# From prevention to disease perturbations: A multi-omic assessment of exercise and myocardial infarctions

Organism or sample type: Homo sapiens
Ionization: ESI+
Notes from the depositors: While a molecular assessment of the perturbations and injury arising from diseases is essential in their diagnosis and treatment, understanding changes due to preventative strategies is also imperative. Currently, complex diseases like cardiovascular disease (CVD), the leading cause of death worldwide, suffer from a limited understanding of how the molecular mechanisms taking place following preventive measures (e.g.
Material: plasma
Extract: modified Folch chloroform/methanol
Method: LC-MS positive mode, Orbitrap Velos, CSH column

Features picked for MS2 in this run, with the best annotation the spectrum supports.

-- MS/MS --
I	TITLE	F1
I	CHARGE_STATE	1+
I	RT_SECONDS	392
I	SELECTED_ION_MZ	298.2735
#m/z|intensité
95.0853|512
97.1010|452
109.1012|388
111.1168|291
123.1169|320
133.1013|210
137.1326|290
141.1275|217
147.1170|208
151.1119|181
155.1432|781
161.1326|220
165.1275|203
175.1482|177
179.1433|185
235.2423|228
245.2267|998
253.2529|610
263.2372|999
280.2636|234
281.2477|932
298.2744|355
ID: Ion formula C18H36NO2+; adduct and structure open. Class: Fatty Acyls. (p = 1.00).
Annotated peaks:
  95.0853 C7H11+
  97.1010 C7H13+
  109.1012 C8H13+ loss of C10H23NO2
  111.1168 C8H15+ loss of C10H21NO2
  123.1169 C9H15+ loss of C9H21NO2
  133.1013 C10H13+ loss of C8H23NO2
  137.1326 C10H17+ loss of C8H19NO2
  141.1275 C9H17O+ loss of C9H19NO
  147.1170 C11H15+ loss of C7H21NO2
  151.1119 C10H15O+ loss of C8H21NO
  155.1432 C10H19O+ loss of C8H17NO
  161.1326 C12H17+ loss of C6H19NO2
  235.2423 C17H31+ loss of CH5NO2
  245.2267 C18H29+ loss of 2 H2O + NH3
  253.2529 C17H33O+ loss of CH3NO
  263.2372 C18H31O+ loss of H2O + NH3
  280.2636 C18H34NO+ loss of H2O
  281.2477 C18H33O2+ loss of NH3
  298.2744 C18H36NO2+ (precursor)

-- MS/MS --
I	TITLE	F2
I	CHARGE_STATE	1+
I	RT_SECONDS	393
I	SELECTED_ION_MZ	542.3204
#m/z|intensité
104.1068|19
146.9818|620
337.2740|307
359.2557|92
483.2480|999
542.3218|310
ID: Ion C26H50NNaO7P+, likely [M+Na]+ of C26H50NO7P; structure open. Class: Glycerophospholipids. (p = 0.96).
Annotated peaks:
  146.9818 C2H5NaO4P+
  337.2740 C21H37O3+
  359.2557 C21H36NaO3+ loss of C5H14NO4P
  483.2480 C23H41NaO7P+ loss of C3H9N
  542.3218 C26H50NNaO7P+ (precursor)

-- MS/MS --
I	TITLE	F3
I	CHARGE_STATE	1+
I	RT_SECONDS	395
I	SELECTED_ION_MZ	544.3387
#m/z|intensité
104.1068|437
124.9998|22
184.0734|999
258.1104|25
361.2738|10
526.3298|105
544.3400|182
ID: LPC 20:4, C28H50NO7P, [M+H]+; lysophosphatidylcholine by its class-specific fragments.
Annotated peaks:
  104.1068 C5H14NO+
  184.0734 C5H15NO4P+
  526.3298 C28H49NO6P+ loss of H2O
  544.3400 C28H51NO7P+ (precursor)

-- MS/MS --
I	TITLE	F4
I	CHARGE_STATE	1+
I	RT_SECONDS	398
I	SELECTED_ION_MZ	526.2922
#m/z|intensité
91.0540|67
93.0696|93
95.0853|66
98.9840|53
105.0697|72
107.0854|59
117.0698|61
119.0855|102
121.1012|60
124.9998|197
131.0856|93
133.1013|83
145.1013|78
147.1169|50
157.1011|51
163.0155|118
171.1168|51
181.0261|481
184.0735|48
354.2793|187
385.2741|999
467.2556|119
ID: Fragments are those of a lysophosphatidylethanolamine. Mass fits LPE 22:6, C27H44NO7P, as [M+H]+. Double-bond position and branching are not determined.
Annotated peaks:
  91.0540 C7H7+
  93.0696 C7H9+
  95.0853 C7H11+
  98.9840 H4O4P+
  105.0697 C8H9+
  107.0854 C8H11+
  117.0698 C9H9+
  119.0855 C9H11+
  121.1012 C9H13+
  131.0856 C10H11+
  133.1013 C10H13+
  145.1013 C11H13+
  147.1169 C11H15+
  157.1011 C12H13+
  163.0155 C5H8O4P+
  171.1168 C13H15+
  181.0261 C5H10O5P+
  354.2793 C24H36NO+ loss of C3H9O6P
  385.2741 C25H37O3+ loss of C2H8NO4P
  467.2556 C25H40O6P+ loss of C2H5NO

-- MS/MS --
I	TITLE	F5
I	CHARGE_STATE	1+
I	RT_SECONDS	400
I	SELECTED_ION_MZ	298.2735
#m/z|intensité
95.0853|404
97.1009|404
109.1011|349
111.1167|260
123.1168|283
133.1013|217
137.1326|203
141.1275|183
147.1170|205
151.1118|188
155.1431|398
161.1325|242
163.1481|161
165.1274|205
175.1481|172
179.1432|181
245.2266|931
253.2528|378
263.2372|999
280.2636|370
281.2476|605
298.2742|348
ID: Ion formula C18H36NO2+; adduct and structure open. (p = 0.98).
Annotated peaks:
  95.0853 C7H11+
  97.1009 C7H13+
  109.1011 C8H13+ loss of C10H23NO2
  111.1167 C8H15+ loss of C10H21NO2
  123.1168 C9H15+ loss of C9H21NO2
  133.1013 C10H13+ loss of C8H23NO2
  137.1326 C10H17+ loss of C8H19NO2
  141.1275 C9H17O+ loss of C9H19NO
  147.1170 C11H15+ loss of C7H21NO2
  151.1118 C10H15O+ loss of C8H21NO
  155.1431 C10H19O+ loss of C8H17NO
  161.1325 C12H17+ loss of C6H19NO2
  163.1481 C12H19+ loss of C6H17NO2
  245.2266 C18H29+ loss of 2 H2O + NH3
  253.2528 C17H33O+ loss of CH3NO
  263.2372 C18H31O+ loss of H2O + NH3
  280.2636 C18H34NO+ loss of H2O
  281.2476 C18H33O2+ loss of NH3
  298.2742 C18H36NO2+ (precursor)
Structure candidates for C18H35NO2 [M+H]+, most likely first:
  10-oxooctadecanamide, CCCCCCCCC(=O)CCCCCCCCC(N)=O (0.42)
  8-(3-octyloxiran-2-yl)octanamide, CCCCCCCCC1OC1CCCCCCCC(N)=O (0.08)
  not listed (0.50)

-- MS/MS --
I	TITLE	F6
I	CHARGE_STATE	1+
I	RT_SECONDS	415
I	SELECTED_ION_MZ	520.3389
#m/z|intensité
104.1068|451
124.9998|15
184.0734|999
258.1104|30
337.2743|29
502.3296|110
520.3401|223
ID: [M+H]+ of LPC 18:2, C26H50NO7P (rule-based lipid annotation).
Annotated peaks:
  104.1068 C5H14NO+
  184.0734 C5H15NO4P+
  502.3296 C26H49NO6P+ loss of H2O
  520.3401 C26H51NO7P+ (precursor)

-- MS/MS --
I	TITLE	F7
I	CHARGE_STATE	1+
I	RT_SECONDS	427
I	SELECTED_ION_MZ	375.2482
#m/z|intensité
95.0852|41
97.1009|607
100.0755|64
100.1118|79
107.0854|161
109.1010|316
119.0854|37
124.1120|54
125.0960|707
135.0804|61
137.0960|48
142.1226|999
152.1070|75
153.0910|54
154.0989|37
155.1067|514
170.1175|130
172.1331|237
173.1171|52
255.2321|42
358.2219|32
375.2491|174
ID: C18H35N2O6+ fits the precursor and fragments; [M+H]+ of C18H34N2O6. Structure not assigned.
Annotated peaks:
  95.0852 C7H11+
  97.1009 C7H13+
  100.0755 C5H10NO+
  100.1118 C6H14N+
  107.0854 C8H11+
  109.1010 C8H13+
  124.1120 C8H14N+
  125.0960 C8H13O+
  135.0804 C9H11O+
  137.0960 C9H13O+
  142.1226 C8H16NO+
  152.1070 C9H14NO+
  153.0910 C9H13O2+
  155.1067 C9H15O2+
  170.1175 C9H16NO2+
  172.1331 C9H18NO2+
  173.1171 C9H17O3+
  255.2321 C16H31O2+ loss of C2H4N2O4
  375.2491 C18H35N2O6+ (precursor)

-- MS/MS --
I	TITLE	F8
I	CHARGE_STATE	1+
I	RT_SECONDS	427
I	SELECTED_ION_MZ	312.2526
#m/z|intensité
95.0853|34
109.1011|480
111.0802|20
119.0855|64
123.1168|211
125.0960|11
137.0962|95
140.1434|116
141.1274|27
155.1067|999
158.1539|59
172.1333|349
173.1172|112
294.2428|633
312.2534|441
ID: Ion C18H34NO3+, likely [M+H]+ of C18H33NO3; structure open. (p = 0.85).
Annotated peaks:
  109.1011 C8H13+
  119.0855 C9H11+ loss of C9H23NO3
  123.1168 C9H15+ loss of C9H19NO3
  137.0962 C9H13O+ loss of C9H21NO2
  140.1434 C9H18N+ loss of C9H16O3
  155.1067 C9H15O2+ loss of C9H19NO
  158.1539 C9H20NO+ loss of C9H14O2
  172.1333 C9H18NO2+ loss of C9H16O
  173.1172 C9H17O3+ loss of C9H17N
  294.2428 C18H32NO2+ loss of H2O
  312.2534 C18H34NO3+ (precursor)

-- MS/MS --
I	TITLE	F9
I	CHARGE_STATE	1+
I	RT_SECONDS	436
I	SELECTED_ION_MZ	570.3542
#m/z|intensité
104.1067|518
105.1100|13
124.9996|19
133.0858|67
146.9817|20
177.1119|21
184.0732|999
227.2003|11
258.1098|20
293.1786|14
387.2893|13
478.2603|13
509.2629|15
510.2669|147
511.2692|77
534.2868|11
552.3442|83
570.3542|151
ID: lysophosphatidylcholine; LPC 22:5; C30H52NO7P; [M+H]+.
Annotated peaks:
  104.1067 C5H14NO+
  184.0732 C5H15NO4P+
  552.3442 C30H51NO6P+ loss of H2O
  570.3542 C30H53NO7P+ (precursor)

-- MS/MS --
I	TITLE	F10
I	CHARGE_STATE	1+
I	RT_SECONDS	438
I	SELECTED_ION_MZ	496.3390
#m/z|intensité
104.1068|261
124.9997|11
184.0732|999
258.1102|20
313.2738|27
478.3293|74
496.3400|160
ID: lysophosphatidylcholine; LPC 16:0; C24H50NO7P; [M+H]+. The spectrum gives chain length, not branching or attachment site.
Annotated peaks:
  104.1068 C5H14NO+
  184.0732 C5H15NO4P+
  478.3293 C24H49NO6P+ loss of H2O
  496.3400 C24H51NO7P+ (precursor)

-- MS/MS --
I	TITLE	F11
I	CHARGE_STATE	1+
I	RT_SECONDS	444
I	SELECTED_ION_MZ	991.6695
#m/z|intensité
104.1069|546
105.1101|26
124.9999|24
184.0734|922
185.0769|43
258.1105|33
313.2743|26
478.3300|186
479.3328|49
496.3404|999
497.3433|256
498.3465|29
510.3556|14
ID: Ion formula C48H101N2O14P2+; adduct and structure open. Class: Glycerophospholipids. (p = 0.98).
Annotated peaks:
  104.1069 C5H14NO+
  184.0734 C5H15NO4P+

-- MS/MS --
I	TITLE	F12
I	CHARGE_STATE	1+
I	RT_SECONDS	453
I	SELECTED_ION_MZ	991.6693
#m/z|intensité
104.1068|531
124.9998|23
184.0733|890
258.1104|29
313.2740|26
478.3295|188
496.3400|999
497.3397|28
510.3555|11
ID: Ion formula C48H101N2O14P2+; adduct and structure open. Class: Glycerophospholipids. (p = 0.98).
Annotated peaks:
  104.1068 C5H14NO+
  184.0733 C5H15NO4P+
